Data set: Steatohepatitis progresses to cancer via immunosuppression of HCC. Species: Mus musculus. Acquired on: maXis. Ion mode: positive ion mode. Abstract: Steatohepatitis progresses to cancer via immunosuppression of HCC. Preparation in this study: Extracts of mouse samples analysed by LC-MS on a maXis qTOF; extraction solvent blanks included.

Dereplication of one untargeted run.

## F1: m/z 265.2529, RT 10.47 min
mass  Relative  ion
265.254  100  C18H33O+ precursor
247.241  31  C18H31+ (H2O lost)
83.085  11  C6H11+
107.085  9  C8H11+
95.083  8
135.118  8  C10H15+
97.101  8  C7H13+
121.105  7
137.131  6
81.069  6
Call: Ion formula C18H33O+; adduct and structure open.

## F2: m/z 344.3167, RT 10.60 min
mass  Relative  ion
299.259  100  C18H35O3+ (C2H7N lost)
327.290  57  C20H39O3+ (NH3 lost)
300.260  31
328.295  29
141.128  24  C9H17O+
253.254  15  C17H33O+ (C3H9NO2 lost)
263.234  9
281.245  8
235.244  7  C17H31+
342.315  7
Call: Likely formula C20H38O3 ([M+NH4]+, ion C20H42NO3+).
Ranked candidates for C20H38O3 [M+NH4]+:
- ethyl 10-oxooctadecanoate, CCCCCCCCC(=O)CCCCCCCCC(=O)OCC 0.15
- none of these 0.85

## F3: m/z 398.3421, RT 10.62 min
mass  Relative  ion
398.343  100  C27H44NO+ precursor
88.112  74  C5H14N+
145.102  22  C11H13+
131.086  18  C10H11+
159.116  18  C12H15+
121.102  16  C9H13+
171.117  12  C13H15+
157.099  10
93.071  10  C7H9+
107.086  10  C8H11+
Call: Tentative: *NCCCCC with * = one 22:6 acyl chain (C27H43NO, [M+H]+).

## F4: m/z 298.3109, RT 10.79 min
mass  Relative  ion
298.311  100  C19H40NO+ precursor
256.264  18  C16H34NO+ (C3H6 lost)
116.102  2
95.086  2  C7H11+
280.302  2  C19H38N+ (H2O lost)
257.264  1
251.287  1
228.144  1
239.127  1
228.242  1
Call: Likely formula C19H39NO ([M+H]+, ion C19H40NO+).

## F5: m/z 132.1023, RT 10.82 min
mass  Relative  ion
86.097  100  C5H12N+ (CH2O2 lost)
132.103  71  C6H14NO2+ precursor
87.100  5
Call: Likely formula C6H13NO2 ([M+H]+, ion C6H14NO2+). Class: Carboxylic acids and derivatives.
Ranked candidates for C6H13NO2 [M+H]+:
- Leucine, CC(C)CC(N)C(=O)O 0.28
- Isoleucine, CCC(C)C(N)C(=O)O 0.08
- none of these 0.64

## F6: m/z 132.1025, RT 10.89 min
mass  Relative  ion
132.103  100  C6H14NO2+ precursor
86.096  78  C5H12N+ (CH2O2 lost)
115.960  8
120.019  7
Call: Likely formula C6H13NO2 ([M+H]+, ion C6H14NO2+).
Ranked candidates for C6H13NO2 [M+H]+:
- Isoleucine, CCC(C)C(N)C(=O)O 0.30
- Leucine, CC(C)CC(N)C(=O)O 0.04
- none of these 0.66

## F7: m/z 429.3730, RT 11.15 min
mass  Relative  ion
165.092  100  C10H13O2+
427.358  21
429.373  8  C29H49O2+ precursor
205.125  7
188.109  7
166.095  7
231.152  5
137.098  4
Call: Ion formula C29H49O2+; adduct and structure open.

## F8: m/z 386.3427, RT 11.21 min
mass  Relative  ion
386.341  100  C26H44NO+ precursor
105.071  31  C8H9+
122.096  18  C8H12N+
79.054  5  C6H7+
349.333  4
384.288  4
81.069  4
106.068  3
111.080  3  C7H11O+
283.260  3
Call: Likely formula C26H43NO ([M+H]+, ion C26H44NO+).

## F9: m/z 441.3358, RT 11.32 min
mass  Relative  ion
165.091  100  C10H13O2+
423.325  90  C29H43O2+ (H2O lost)
81.070  48  C6H9+
231.140  41
135.118  33  C10H15+
95.086  32  C7H11+
149.132  29  C11H17+
439.355  25
424.326  23
427.358  21
Call: Ion formula C29H45O3+; adduct and structure open.
Ranked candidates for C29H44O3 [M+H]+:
- Vatiquinone, CC(C)=CCCC(C)=CCCC(C)=CCCC(C)(O)CCC1=C(C)C(=O)C(C)=C(C)C1=O 0.47
- 13'-hydroxy-alpha-tocotrienol, CC(=CCCC(C)=CCCC(C)=CCCC1(C)CCc2c(C)c(O)c(C)c(C)c2O1)CO 0.08
- none of these 0.45

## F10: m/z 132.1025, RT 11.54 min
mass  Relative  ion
132.102  100  C6H14NO2+ precursor
86.097  93  C5H12N+ (CH2O2 lost)
114.090  11
87.101  8
94.942  8
115.966  5
Call: Likely formula C6H13NO2 ([M+H]+, ion C6H14NO2+).
Ranked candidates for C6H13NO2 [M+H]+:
- Leucine, CC(C)CC(N)C(=O)O 0.21
- none of these 0.79

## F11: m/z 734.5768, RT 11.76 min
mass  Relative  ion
572.523  100  C34H70NO5+
554.516  42  C34H68NO4+
573.526  42
282.280  34  C18H36NO+
555.521  17
300.289  16  C18H38NO2+
264.270  13  C18H34N+
184.074  11  C9H12O4+•
734.572  11  C40H80NO10+ precursor
732.559  9
Call: Likely formula C40H79NO10 ([M+H]+, ion C40H80NO10+).

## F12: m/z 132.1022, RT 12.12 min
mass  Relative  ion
86.097  100  C5H12N+ (CH2O2 lost)
132.102  72  C6H14NO2+ precursor
91.959  12
111.021  11
Call: Likely formula C6H13NO2 ([M+H]+, ion C6H14NO2+).
Ranked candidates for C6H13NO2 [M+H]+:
- Isoleucine, CCC(C)C(N)C(=O)O 0.30
- Leucine, CC(C)CC(N)C(=O)O 0.05
- none of these 0.65

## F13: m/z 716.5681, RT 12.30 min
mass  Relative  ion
264.270  100  C18H34N+
698.557  100  C40H76NO8+ (H2O lost)
536.502  72  C34H66NO3+
699.562  39
537.508  32
554.518  24  C34H68NO4+
518.490  22
265.271  22
252.271  17
519.495  15  C38H63+
Call: Likely formula C40H77NO9 ([M+H]+, ion C40H78NO9+).

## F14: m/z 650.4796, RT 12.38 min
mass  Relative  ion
509.455  100  C32H61O4+
647.516  56
648.521  31
650.482  30  C34H69NO8P+ precursor
510.460  30
648.428  24
646.932  9
268.261  9
347.251  8
509.364  7  C26H54O7P+
Call: [M+H]+ of PE 29:0, C34H68NO8P (rule-based lipid annotation).

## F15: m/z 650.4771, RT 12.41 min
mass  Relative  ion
509.458  100  C32H61O4+
648.522  56
647.530  54
650.477  47  C34H69NO8P+ precursor
647.482  30
510.463  21
264.845  7
215.928  6
117.959  6
435.286  6  C22H44O6P+
Call: Lipid: PE 29:0 (C34H68NO8P, [M+H]+). Only the total of carbons and double bonds is known.

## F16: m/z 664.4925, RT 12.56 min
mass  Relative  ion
523.471  100  C33H63O4+
661.503  47
524.472  32
664.496  32  C35H71NO8P+ precursor
662.499  25
363.255  9  C22H35O4+
387.250  9  C17H40O7P+
299.258  8  C18H35O3+
81.070  7  C6H9+
137.134  7
Call: Level 3: PE 30:0 | C35H70NO8P | [M+H]+.

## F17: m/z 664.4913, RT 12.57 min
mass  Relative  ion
523.471  100  C33H63O4+
524.477  32
661.496  31
664.491  27  C35H71NO8P+ precursor
662.509  17
525.473  7
387.254  6
268.266  5  C17H34NO+
662.464  5
347.263  4
Call: PE 30:0, C35H70NO8P, [M+H]+; phosphatidylethanolamine by its class-specific fragments.

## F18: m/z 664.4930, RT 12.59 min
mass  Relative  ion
523.472  100  C33H63O4+
524.480  27
661.501  24
664.491  21  C35H71NO8P+ precursor
662.512  9
525.480  8
268.264  5  C17H34NO+
Call: [M+H]+ of PE 30:0, C35H70NO8P (rule-based lipid annotation).

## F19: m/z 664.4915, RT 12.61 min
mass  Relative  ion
523.474  100  C33H63O4+
524.471  31  C32H62NO4+
661.496  26
664.493  26  C35H71NO8P+ precursor
525.478  9
268.263  9  C17H34NO+
387.252  8  C17H40O7P+
661.452  7
662.488  5
662.526  5
Call: Lipid: PE 30:0 (C35H70NO8P, [M+H]+).

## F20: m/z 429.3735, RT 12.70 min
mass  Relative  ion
429.373  100  C29H49O2+ precursor
165.091  27  C10H13O2+
205.122  7  C13H17O2+
163.112  7  C11H15O+
191.106  5  C12H15O2+
149.097  4  C10H13O+
177.093  3
219.138  3  C14H19O2+
233.153  2  C15H21O2+
175.112  2  C12H15O+
Call: Ion formula C29H49O2+; adduct and structure open.

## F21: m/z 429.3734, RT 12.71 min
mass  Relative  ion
429.373  100  C29H49O2+ precursor
165.092  32  C10H13O2+
177.092  5  C11H13O2+
163.113  4  C11H15O+
191.108  4  C12H15O2+
205.123  4  C13H17O2+
219.137  3
166.096  3
149.097  3  C10H13O+
233.156  2
Call: Ion formula C29H49O2+; adduct and structure open.
Ranked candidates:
- Cc1c(C)c2c(c(C)c1O)C=CC(C)(CCCC(C)CCCC(C)CCCC(C)C)O2 as [M+H]+ 0.12
- Tocopherylquinone, CC1=C(C)C(=O)C(CCC(C)(O)CCCC(C)CCCC(C)CCCC(C)C)=C(C)C1=O as [M+H-H2O]+ 0.09
- Cc1c(C)c2c(c(C)c1O)CCC(C)(CCCC(C)CCCC(C)CCCC(C)(C)O)O2 as [M+H-H2O]+ 0.04
- 13-hydroxy-alpha-tocopherol, Cc1c(C)c2c(c(C)c1O)CCC(C)(CCCC(C)CCCC(C)CCCC(C)CO)O2 as [M+H-H2O]+ 0.03
- none of these 0.72

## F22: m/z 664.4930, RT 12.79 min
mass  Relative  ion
664.490  100  C35H71NO8P+ precursor
523.472  92  C33H63O4+
524.477  35
576.462  17  C35H62NO5+ (H9O3P lost)
661.497  17
299.260  15  C18H35O3+
421.268  13
123.117  11  C9H15+
662.439  11
268.268  10
Call: Level 3: PE 30:0 | C35H70NO8P | [M+H]+.

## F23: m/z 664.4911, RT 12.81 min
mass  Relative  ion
664.496  100  C35H71NO8P+ precursor
523.473  74  C33H63O4+
524.472  32
576.455  19
661.513  11
421.266  10
577.468  9
661.559  8
661.467  8
662.577  8
Call: [M+H]+ of PE 30:0, C35H70NO8P (rule-based lipid annotation).

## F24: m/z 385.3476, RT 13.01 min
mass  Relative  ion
385.347  100  C27H45O+ precursor
109.065  17  C7H9O+
97.066  4  C6H9O+
159.116  3  C12H15+
383.180  3
176.055  3
177.126  3
362.772  3
123.084  2
383.266  2
Call: Ion formula C27H45O+; adduct and structure open.

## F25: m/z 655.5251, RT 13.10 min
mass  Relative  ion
655.526  100  C37H71N2O7+ precursor
308.259  97  C19H34NO2+
637.520  40  C37H69N2O6+ (H2O lost)
413.299  39  C22H41N2O5+
251.236  33  C17H31O+
145.062  24
280.261  23
326.272  22
233.226  15  C17H29+
106.050  15  C3H8NO3+
Call: Likely formula C37H70N2O7 ([M+H]+, ion C37H71N2O7+).
Ranked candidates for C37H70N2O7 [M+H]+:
- CC(C)CCCCCCCCCCCC(=O)OC(CCCCCCCCCCCC(C)C)CC(=O)NCC(=O)NC(CO)C(=O)O 0.49
- NAGlySer 15:0/17:0, CCCCCCCCCCCCCCC(=O)OC(CCCCCCCC)CCCCCCCC(=O)NCC(=O)NC(CO)C(=O)O 0.05
- none of these 0.46

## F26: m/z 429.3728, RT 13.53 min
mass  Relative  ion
429.374  100  C29H49O2+ precursor
165.092  56  C10H13O2+
163.111  10  C11H15O+
164.083  10  C10H12O2+•
205.120  8
166.095  7
175.113  4  C12H15O+
427.373  4
219.141  3
111.116  3
Call: Ion formula C29H49O2+; adduct and structure open.

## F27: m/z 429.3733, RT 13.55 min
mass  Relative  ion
429.374  100  C29H49O2+ precursor
165.091  56  C10H13O2+
427.377  10
164.085  7  C10H12O2+•
177.090  6  C11H13O2+
137.098  5
427.305  5
163.112  5  C11H15O+
166.099  5
205.123  4  C13H17O2+
Call: Ion formula C29H49O2+; adduct and structure open.

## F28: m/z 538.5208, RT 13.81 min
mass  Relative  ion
264.270  100  C18H34N+
520.511  83  C34H66NO2+ (H2O lost)
265.274  38
142.939  38
521.512  36
282.282  12
522.515  8
502.494  7
253.264  7
502.542  6
Call: Head-group and chain ions give ceramide: Cer 18:1;O2/16:0, C34H67NO3, [M+H]+. Double-bond positions are not determined.

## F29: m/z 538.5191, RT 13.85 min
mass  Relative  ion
264.268  100  C18H34N+
142.941  35
520.508  27  C34H66NO2+ (H2O lost)
265.272  26
252.272  18
282.278  14
536.327  12
521.518  9
536.615  8
519.305  6
Call: [M+H]+ of Cer 18:1;O2/16:0, C34H67NO3 (rule-based lipid annotation).
